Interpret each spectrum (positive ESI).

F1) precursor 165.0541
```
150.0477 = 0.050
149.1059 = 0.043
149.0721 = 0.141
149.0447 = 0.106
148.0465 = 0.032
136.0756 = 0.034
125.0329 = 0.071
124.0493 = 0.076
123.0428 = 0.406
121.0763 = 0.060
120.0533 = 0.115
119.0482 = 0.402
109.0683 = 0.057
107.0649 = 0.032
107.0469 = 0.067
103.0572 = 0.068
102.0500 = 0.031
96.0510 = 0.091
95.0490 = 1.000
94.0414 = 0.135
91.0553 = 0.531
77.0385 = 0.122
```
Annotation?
The ion is C9H9O3+. RT 20 s.

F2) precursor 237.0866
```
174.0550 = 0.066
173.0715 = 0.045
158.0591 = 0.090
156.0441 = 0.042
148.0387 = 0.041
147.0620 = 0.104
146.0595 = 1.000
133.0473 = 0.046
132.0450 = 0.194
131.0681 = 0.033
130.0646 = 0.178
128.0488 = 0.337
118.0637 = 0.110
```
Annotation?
C11H13N2O4+; most likely C11H12N2O4 as [M+H]+. No structure assigned. RT 24 s.
Chance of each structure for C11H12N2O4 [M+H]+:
  0.31 3-(3-hydroxy-2-oxo-2,3-dihydro-1H-indol-3-yl)-alanine, NC(CC1(O)C(=O)Nc2ccccc21)C(=O)O
  0.11 O=C(O)C1CC2c3ccccc3N(O)C2(O)N1
  0.04 2-amino-3-(3,4-dihydroxyindol-3-yl)propanoic acid, NC(CC1(O)C=Nc2cccc(O)c21)C(=O)O
  0.54 something else

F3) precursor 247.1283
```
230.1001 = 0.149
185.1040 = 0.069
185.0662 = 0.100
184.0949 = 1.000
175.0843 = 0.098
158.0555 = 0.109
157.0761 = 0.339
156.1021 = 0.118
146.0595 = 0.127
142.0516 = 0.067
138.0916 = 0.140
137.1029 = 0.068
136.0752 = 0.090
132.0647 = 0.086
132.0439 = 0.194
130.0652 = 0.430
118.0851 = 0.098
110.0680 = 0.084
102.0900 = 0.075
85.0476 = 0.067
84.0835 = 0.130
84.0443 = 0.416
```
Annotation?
Tentative composition C10H19N2O5+. RT 25 s.
Chance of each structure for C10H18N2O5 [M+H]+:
  0.40 gamma-glutamylvaline, CC(C)C(NC(=O)CCC(N)C(=O)O)C(=O)O
  0.60 something else

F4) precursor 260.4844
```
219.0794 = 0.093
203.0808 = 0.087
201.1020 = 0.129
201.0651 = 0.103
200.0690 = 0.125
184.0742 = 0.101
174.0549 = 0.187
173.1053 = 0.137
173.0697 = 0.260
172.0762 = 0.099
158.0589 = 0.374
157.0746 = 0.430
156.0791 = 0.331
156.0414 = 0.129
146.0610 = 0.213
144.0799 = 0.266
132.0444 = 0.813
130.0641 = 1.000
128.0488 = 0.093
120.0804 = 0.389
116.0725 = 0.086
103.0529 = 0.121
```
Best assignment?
Not annotated. RT 143 s.

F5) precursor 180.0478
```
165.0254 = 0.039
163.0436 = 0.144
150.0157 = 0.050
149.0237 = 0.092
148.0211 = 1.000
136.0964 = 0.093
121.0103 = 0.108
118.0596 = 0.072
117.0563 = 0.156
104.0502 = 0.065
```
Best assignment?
C9H10NOS+; most likely C9H9NOS as [M+H]+. No structure assigned. RT 155 s.
Chance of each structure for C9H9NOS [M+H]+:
  0.16 3-methylsulfinyl-1H-indole, CS(=O)c1c[nH]c2ccccc12
  0.84 something else

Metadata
Organism: Mus musculus
Instrument: impact
Method: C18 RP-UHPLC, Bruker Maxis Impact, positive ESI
Health: healthy
Material: caecum tissue
Extract: methanol-water (1:1)
Dataset: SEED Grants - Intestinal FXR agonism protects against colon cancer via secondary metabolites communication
Tags: SEED Grants, Mouse, GNPS, Metabolomics
